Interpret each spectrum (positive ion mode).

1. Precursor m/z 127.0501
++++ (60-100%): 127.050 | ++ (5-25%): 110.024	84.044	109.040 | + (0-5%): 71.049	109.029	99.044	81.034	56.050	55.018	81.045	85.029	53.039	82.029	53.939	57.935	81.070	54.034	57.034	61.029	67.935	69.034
Formula C5H6N2O2, ion [M+H]+. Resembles Thymine (n1c(O)ncc(C)c1O) but not peak for peak; possibly an isomer. Retention time: 428 s.
Fragment ions: 54.034 C3H4N+ | 56.050 C3H6N+ | 81.045 C4H5N2+ | 82.029 C4H4NO+ | 84.044 C4H6NO+ | 109.040 C5H5N2O+ | 110.024 C5H4NO2+ | 127.050 C5H7N2O2+ precursor

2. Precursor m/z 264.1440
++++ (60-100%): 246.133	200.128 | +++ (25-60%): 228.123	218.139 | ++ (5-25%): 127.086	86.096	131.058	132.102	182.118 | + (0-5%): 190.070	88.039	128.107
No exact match. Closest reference: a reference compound, CC(C)CC(NC(C=O)C(O)C(O)C(O)CO)C(=O)O ([M+H]+ 294.1547), shifted by -30.0106 (-CH2O). So [M+H]+ of C11H21NO6. The link is tentative. Retention time: 421 s.
Fragment ions: 86.096 C5H12N+ | 88.039 C3H6NO2+ | 128.107 C7H14NO+ | 132.102 C6H14NO2+ | 182.118 C10H16NO2+ | 190.070 C7H12NO5+ | 200.128 C10H18NO3+ | 218.139 C10H20NO4+ | 228.123 C11H18NO4+ | 246.133 C11H20NO5+

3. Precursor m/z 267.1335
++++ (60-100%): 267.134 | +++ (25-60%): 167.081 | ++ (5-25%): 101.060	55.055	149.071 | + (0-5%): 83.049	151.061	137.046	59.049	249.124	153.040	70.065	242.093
Best ion formula, uncertain: C13H19N2O4+. Confidence 0.72. Retention time: 427 s.
Fragment ions: 55.055 C4H7+ | 59.049 C3H7O+ | 83.049 C5H7O+ | 101.060 C5H9O2+ | 149.071 C8H9N2O+ | 167.081 C8H11N2O2+ | 249.124 C13H17N2O3+ | 267.134 C13H19N2O4+ precursor

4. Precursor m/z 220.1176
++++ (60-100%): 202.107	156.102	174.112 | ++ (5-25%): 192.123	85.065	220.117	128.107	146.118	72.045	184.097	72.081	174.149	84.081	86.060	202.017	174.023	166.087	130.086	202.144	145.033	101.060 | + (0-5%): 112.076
Ion C9H18NO5+, likely [M+H]+ of C9H17NO5; structure open. Confidence 0.99. Retention time: 432 s.
Fragment ions: 72.045 C3H6NO+ | 72.081 C4H10N+ | 84.081 C5H10N+ | 85.065 C5H9O+ | 86.060 C4H8NO+ | 101.060 C5H9O2+ | 112.076 C6H10NO+ | 128.107 C7H14NO+ | 130.086 C6H12NO2+ | 146.118 C7H16NO2+ | 156.102 C8H14NO2+ | 166.087 C9H12NO2+ | 174.112 C8H16NO3+ | 184.097 C9H14NO3+ | 192.123 C8H18NO4+ | 202.107 C9H16NO4+ | 220.117 C9H18NO5+ precursor

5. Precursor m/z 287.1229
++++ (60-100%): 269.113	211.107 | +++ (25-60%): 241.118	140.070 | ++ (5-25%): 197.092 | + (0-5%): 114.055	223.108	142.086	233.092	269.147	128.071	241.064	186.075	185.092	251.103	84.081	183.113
Ion C12H19N2O6+, likely [M+H]+ of C12H18N2O6; structure open. Confidence 0.79. Retention time: 420 s.
Fragment ions: 114.055 C5H8NO2+ | 140.070 C7H10NO2+ | 197.092 C9H13N2O3+ | 211.107 C10H15N2O3+ | 241.118 C11H17N2O4+ | 269.113 C12H17N2O5+

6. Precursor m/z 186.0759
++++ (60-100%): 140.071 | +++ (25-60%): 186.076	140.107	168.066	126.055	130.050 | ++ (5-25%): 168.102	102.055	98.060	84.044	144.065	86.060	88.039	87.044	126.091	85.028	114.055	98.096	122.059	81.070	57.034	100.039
Ion formula C8H12NO4+; adduct and structure open. Confidence 1.00. Retention time: 423 s.
Fragment ions: 57.034 C3H5O+ | 81.070 C6H9+ | 84.044 C4H6NO+ | 85.028 C4H5O2+ | 86.060 C4H8NO+ | 87.044 C4H7O2+ | 88.039 C3H6NO2+ | 98.060 C5H8NO+ | 98.096 C6H12N+ | 100.039 C4H6NO2+ | 102.055 C4H8NO2+ | 114.055 C5H8NO2+ | 122.059 C7H8NO+ | 126.055 C6H8NO2+ | 130.050 C5H8NO3+ | 140.071 C7H10NO2+ | 144.065 C6H10NO3+ | 168.066 C8H10NO3+ | 186.076 C8H12NO4+ precursor

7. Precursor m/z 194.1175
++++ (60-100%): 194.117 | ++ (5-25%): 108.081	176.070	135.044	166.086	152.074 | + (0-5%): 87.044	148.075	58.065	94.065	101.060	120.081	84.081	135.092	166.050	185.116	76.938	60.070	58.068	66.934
Ion C11H16NO2+, likely [M+H]+ of C11H15NO2; structure open. Confidence 0.91. Retention time: 429 s.
Ranked candidates for C11H15NO2 [M+H]+: ethyl 2-cyano-2-prop-2-enylpent-4-enoate, C=CCC(C#N)(CC=C)C(=O)OCC 0.14 | ethyl 4-prop-2-enyl-4H-pyridine-1-carboxylate, C=CCC1C=CN(C(=O)OCC)C=C1 0.11 | something else 0.75
Fragment ions: 58.065 C3H8N+ | 84.081 C5H10N+ | 87.044 C4H7O2+ | 94.065 C6H8N+ | 101.060 C5H9O2+ | 108.081 C7H10N+ | 120.081 C8H10N+ | 135.044 C8H7O2+ | 148.075 C9H10NO+ | 166.086 C9H12NO2+ | 194.117 C11H16NO2+ precursor

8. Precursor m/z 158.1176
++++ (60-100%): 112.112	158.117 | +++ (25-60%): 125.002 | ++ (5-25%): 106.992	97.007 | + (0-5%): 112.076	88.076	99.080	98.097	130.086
Ion formula C8H16NO2+; adduct and structure open. Likely class: Carboxylic acids and derivatives. Confidence 0.99. Retention time: 429 s.
Ranked candidates for C8H15NO2 [M+H]+: 2-aminooct-5-enoic acid, CCC=CCCC(N)C(=O)O 0.14 | 5-propylpyrrolidine-2-carboxylic acid, CCCC1CCC(C(=O)O)N1 0.04 | something else 0.82
Fragment ions: 112.112 C7H14N+ | 158.117 C8H16NO2+ precursor

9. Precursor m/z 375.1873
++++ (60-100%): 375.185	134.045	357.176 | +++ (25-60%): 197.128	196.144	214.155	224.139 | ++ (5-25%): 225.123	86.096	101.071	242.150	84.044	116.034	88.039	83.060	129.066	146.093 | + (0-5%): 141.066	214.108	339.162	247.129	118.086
Ion C15H27N4O7+, likely [M+H]+ of C15H26N4O7; structure open. Confidence 0.99. Retention time: 433 s.
Ranked candidates for C15H26N4O7 [M+H]+: Gln-Leu-Asp, CC(C)CC(NC(=O)C(N)CCC(N)=O)C(=O)NC(CC(=O)O)C(=O)O 0.44 | Gln-Ile-Asp, CCC(C)C(NC(=O)C(N)CCC(N)=O)C(=O)NC(CC(=O)O)C(=O)O 0.04 | something else 0.52
Fragment ions: 83.060 C4H7N2+ | 84.044 C4H6NO+ | 86.096 C5H12N+ | 88.039 C3H6NO2+ | 101.071 C4H9N2O+ | 116.034 C4H6NO3+ | 118.086 C5H12NO2+ | 129.066 C5H9N2O2+ | 134.045 C4H8NO4+ | 141.066 C6H9N2O2+ | 146.093 C5H12N3O2+ | 196.144 C10H18N3O+ | 197.128 C10H17N2O2+ | 214.108 C10H16NO4+ | 214.155 C10H20N3O2+ | 224.139 C11H18N3O2+ | 225.123 C11H17N2O3+ | 242.150 C11H20N3O3+ | 247.129 C10H19N2O5+ | 357.176 C15H25N4O6+ | 375.185 C15H27N4O7+ precursor

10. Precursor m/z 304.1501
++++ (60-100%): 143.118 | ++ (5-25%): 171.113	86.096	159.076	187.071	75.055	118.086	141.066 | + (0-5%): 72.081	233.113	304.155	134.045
Ion C12H22N3O6+, likely [M+H]+ of C12H21N3O6; structure open. Confidence 0.98. Retention time: 427 s.
Ranked candidates for C12H21N3O6 [M+H]+: Gly-Ile-Asp, CCC(C)C(NC(=O)CN)C(=O)NC(CC(=O)O)C(=O)O 0.09 | Gly-Leu-Asp, CC(C)CC(NC(=O)CN)C(=O)NC(CC(=O)O)C(=O)O 0.04 | something else 0.87
Fragment ions: 75.055 C2H7N2O+ | 86.096 C5H12N+ | 118.086 C5H12NO2+ | 141.066 C6H9N2O2+ | 143.118 C7H15N2O+ | 159.076 C6H11N2O3+ | 171.113 C8H15N2O2+ | 187.071 C7H11N2O4+

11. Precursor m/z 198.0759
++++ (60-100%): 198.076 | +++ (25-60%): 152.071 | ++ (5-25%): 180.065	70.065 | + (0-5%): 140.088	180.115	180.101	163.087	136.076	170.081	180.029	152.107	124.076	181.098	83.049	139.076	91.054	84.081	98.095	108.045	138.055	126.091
Ion formula C9H12NO4+; adduct and structure open. Confidence 1.00. Retention time: 420 s.
Fragment ions: 70.065 C4H8N+ | 124.076 C7H10NO+ | 136.076 C8H10NO+ | 152.071 C8H10NO2+ | 170.081 C8H12NO3+ | 180.065 C9H10NO3+ | 198.076 C9H12NO4+ precursor

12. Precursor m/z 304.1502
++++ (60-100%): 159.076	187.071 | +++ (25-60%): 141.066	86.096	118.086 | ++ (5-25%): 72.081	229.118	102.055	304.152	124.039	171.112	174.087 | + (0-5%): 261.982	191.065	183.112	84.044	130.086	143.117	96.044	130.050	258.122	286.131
Ion C12H22N3O6+, likely [M+H]+ of C12H21N3O6; structure open. Confidence 0.98. Retention time: 420 s.
Fragment ions: 72.081 C4H10N+ | 84.044 C4H6NO+ | 86.096 C5H12N+ | 102.055 C4H8NO2+ | 118.086 C5H12NO2+ | 124.039 C6H6NO2+ | 141.066 C6H9N2O2+ | 159.076 C6H11N2O3+ | 171.112 C8H15N2O2+ | 174.087 C6H12N3O3+ | 183.112 C9H15N2O2+ | 187.071 C7H11N2O4+ | 191.065 C6H11N2O5+ | 229.118 C10H17N2O4+ | 304.152 C12H22N3O6+ precursor

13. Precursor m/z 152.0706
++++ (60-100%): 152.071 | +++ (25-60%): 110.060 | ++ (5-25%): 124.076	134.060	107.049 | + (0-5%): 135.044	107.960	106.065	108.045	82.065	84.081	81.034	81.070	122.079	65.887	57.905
Ion formula C8H10NO2+; adduct and structure open. Confidence 1.00. Retention time: 436 s.
Fragment ions: 81.034 C5H5O+ | 81.070 C6H9+ | 82.065 C5H8N+ | 106.065 C7H8N+ | 107.049 C7H7O+ | 108.045 C6H6NO+ | 110.060 C6H8NO+ | 124.076 C7H10NO+ | 134.060 C8H8NO+ | 135.044 C8H7O2+ | 152.071 C8H10NO2+ precursor

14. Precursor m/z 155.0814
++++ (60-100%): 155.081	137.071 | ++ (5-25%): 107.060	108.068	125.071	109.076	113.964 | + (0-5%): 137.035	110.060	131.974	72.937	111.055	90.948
Ion C7H11N2O2+, likely [M+H]+ of C7H10N2O2; structure open. Confidence 0.72. Retention time: 417 s.
Fragment ions: 107.060 C6H7N2+ | 108.068 C6H8N2+• | 109.076 C6H9N2+ | 110.060 C6H8NO+ | 125.071 C6H9N2O+ | 137.071 C7H9N2O+ | 155.081 C7H11N2O2+ precursor

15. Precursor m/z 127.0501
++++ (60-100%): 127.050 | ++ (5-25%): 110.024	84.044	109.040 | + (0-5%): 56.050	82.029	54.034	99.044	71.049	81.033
Thymine, C5H6N2O2, [M+H]+, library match (level 2). SMILES c1(O)ncc(C)c(O)n1. Retention time: 421 s.
Fragment ions: 54.034 C3H4N+ | 56.050 C3H6N+ | 82.029 C4H4NO+ | 84.044 C4H6NO+ | 109.040 C5H5N2O+ | 110.024 C5H4NO2+ | 127.050 C5H7N2O2+ precursor

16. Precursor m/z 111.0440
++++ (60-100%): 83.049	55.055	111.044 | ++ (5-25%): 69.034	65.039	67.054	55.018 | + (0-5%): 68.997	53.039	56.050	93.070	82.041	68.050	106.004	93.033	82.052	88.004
Ion C6H7O2+, likely [M+H]+ of C6H6O2; structure open. Confidence 0.94. Retention time: 422 s.
Ranked candidates for C6H6O2 [M+H]+: 2-Furanacetaldehyde, O=CCc1ccco1 0.22 | Hydroquinone, Oc1ccc(O)cc1 0.05 | Resorcinol, Oc1cccc(O)c1 0.04 | 2-(furan-3-yl)acetaldehyde, O=CCc1ccoc1 0.03 | something else 0.66
Fragment ions: 55.018 C3H3O+ | 55.055 C4H7+ | 65.039 C5H5+ | 67.054 C5H7+ | 68.997 C3HO2+ | 69.034 C4H5O+ | 83.049 C5H7O+ | 111.044 C6H7O2+ precursor

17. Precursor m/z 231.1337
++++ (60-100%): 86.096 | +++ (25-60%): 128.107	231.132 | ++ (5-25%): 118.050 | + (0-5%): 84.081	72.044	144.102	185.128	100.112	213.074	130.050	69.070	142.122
Ion C10H19N2O4+, likely [M+H]+ of C10H18N2O4; structure open. Confidence 0.97. Retention time: 437 s.
Fragment ions: 86.096 C5H12N+ | 118.050 C4H8NO3+ | 128.107 C7H14NO+ | 231.132 C10H19N2O4+ precursor

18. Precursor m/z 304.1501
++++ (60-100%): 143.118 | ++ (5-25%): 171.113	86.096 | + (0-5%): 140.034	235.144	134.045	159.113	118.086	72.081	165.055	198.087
Ion C12H22N3O6+, likely [M+H]+ of C12H21N3O6; structure open. Confidence 0.94. Retention time: 436 s.
Ranked candidates for C12H21N3O6 [M+H]+: Gly-Ile-Asp, CCC(C)C(NC(=O)CN)C(=O)NC(CC(=O)O)C(=O)O 0.25 | Gly-Leu-Asp, CC(C)CC(NC(=O)CN)C(=O)NC(CC(=O)O)C(=O)O 0.08 | something else 0.67
Fragment ions: 86.096 C5H12N+ | 140.034 C6H6NO3+ | 143.118 C7H15N2O+ | 171.113 C8H15N2O2+

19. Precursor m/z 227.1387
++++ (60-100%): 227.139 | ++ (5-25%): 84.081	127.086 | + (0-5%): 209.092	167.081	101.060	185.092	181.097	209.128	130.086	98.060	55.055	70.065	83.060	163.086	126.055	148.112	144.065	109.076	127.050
Ion formula C11H19N2O3+; adduct and structure open. Confidence 0.98. Retention time: 420 s.
Fragment ions: 55.055 C4H7+ | 84.081 C5H10N+ | 98.060 C5H8NO+ | 101.060 C5H9O2+ | 127.086 C6H11N2O+ | 130.086 C6H12NO2+ | 167.081 C8H11N2O2+ | 181.097 C9H13N2O2+ | 185.092 C8H13N2O3+ | 209.128 C11H17N2O2+ | 227.139 C11H19N2O3+ precursor

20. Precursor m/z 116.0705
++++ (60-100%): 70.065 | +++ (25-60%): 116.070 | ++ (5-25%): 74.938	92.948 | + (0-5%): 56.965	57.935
Ion formula C5H10NO2+; adduct and structure open. Likely class: Carboxylic acids and derivatives. Possibly formed in the source. Confidence 0.99. Retention time: 431 s.
Fragment ions: 70.065 C4H8N+ | 116.070 C5H10NO2+ precursor

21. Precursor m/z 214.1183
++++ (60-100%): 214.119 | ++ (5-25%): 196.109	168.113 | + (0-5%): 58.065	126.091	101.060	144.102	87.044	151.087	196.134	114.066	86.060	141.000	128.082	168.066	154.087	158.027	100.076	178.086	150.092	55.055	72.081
Ion formula C9H16N3O3+; adduct and structure open. Confidence 1.00. Retention time: 428 s.
Fragment ions: 55.055 C4H7+ | 58.065 C3H8N+ | 72.081 C4H10N+ | 86.060 C4H8NO+ | 87.044 C4H7O2+ | 100.076 C5H10NO+ | 101.060 C5H9O2+ | 114.066 C4H8N3O+ | 126.091 C7H12NO+ | 128.082 C5H10N3O+ | 144.102 C7H14NO2+ | 151.087 C8H11N2O+ | 154.087 C8H12NO2+ | 168.066 C8H10NO3+ | 168.113 C8H14N3O+ | 196.109 C9H14N3O2+ | 214.119 C9H16N3O3+ precursor

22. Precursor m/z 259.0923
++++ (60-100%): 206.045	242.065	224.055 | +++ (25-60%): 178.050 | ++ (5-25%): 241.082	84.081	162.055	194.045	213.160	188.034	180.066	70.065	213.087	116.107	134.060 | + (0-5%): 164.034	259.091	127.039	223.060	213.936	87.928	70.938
Ion formula C10H15N2O6+; adduct and structure open. Confidence 1.00. Retention time: 434 s.
Ranked candidates for C10H11NO6 [M+NH4]+: O=C(O)c1cccc(O)c1NC(CO)C(=O)O (in silico) 0.16 | something else 0.84
Fragment ions: 70.065 C4H8N+ | 84.081 C5H10N+ | 134.060 C8H8NO+ | 162.055 C9H8NO2+ | 164.034 C8H6NO3+ | 178.050 C9H8NO3+ | 180.066 C9H10NO3+ | 188.034 C10H6NO3+ | 194.045 C9H8NO4+ | 206.045 C10H8NO4+ | 213.087 C9H13N2O4+ | 224.055 C10H10NO5+ | 241.082 C10H13N2O5+ | 242.065 C10H12NO6+ | 259.091 C10H15N2O6+ precursor

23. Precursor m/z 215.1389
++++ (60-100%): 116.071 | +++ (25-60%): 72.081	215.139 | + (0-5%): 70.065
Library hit: Valylproline; C10H18N2O3; [M+H]+; C(=O)(O)C1CCCN1C(=O)C(N)C(C)C. Retention time: 435 s.
Fragment ions: 70.065 C4H8N+ pyrrolinium (proline/pyrrolidine immonium) | 72.081 C4H10N+ valine immonium | 116.071 C5H10NO2+ (*N1CCCC1C(=O)O) | 215.139 C10H19N2O3+ precursor

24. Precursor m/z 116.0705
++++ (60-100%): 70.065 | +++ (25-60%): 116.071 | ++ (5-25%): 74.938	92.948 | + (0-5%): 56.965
Ion formula C5H10NO2+; adduct and structure open. Possibly formed in the source. Confidence 1.00. Retention time: 437 s.
Fragment ions: 70.065 C4H8N+ | 116.071 C5H10NO2+ precursor

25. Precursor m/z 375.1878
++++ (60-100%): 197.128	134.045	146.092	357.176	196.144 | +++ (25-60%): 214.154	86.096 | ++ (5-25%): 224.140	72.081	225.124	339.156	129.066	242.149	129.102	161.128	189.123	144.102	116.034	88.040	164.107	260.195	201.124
Ion C15H27N4O7+, likely [M+H]+ of C15H26N4O7; structure open. Confidence 0.96. Retention time: 425 s.
Ranked candidates for C15H26N4O7 [M+H]+: Gln-Leu-Asp, CC(C)CC(NC(=O)C(N)CCC(N)=O)C(=O)NC(CC(=O)O)C(=O)O 0.44 | Gln-Ile-Asp, CCC(C)C(NC(=O)C(N)CCC(N)=O)C(=O)NC(CC(=O)O)C(=O)O 0.04 | something else 0.52
Fragment ions: 72.081 C4H10N+ | 86.096 C5H12N+ | 88.040 C3H6NO2+ | 116.034 C4H6NO3+ | 129.066 C5H9N2O2+ | 129.102 C6H13N2O+ | 134.045 C4H8NO4+ | 144.102 C7H14NO2+ | 146.092 C5H12N3O2+ | 161.128 C7H17N2O2+ | 164.107 C10H14NO+ | 189.123 C8H17N2O3+ | 196.144 C10H18N3O+ | 197.128 C10H17N2O2+ | 201.124 C9H17N2O3+ | 214.154 C10H20N3O2+ | 224.140 C11H18N3O2+ | 225.124 C11H17N2O3+ | 242.149 C11H20N3O3+ | 357.176 C15H25N4O6+

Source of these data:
Source: Homo sapiens
Preparation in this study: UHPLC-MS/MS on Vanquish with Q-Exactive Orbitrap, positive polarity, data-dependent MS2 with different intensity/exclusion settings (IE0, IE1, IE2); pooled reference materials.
This injection: treatment: vegan diet; method: LC-MS/MS positive, data-dependent MS2 setting IE1; material: stool; extract: wet
Data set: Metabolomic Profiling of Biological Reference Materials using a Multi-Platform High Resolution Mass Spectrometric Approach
Keywords: Metabolomics, Biofluid
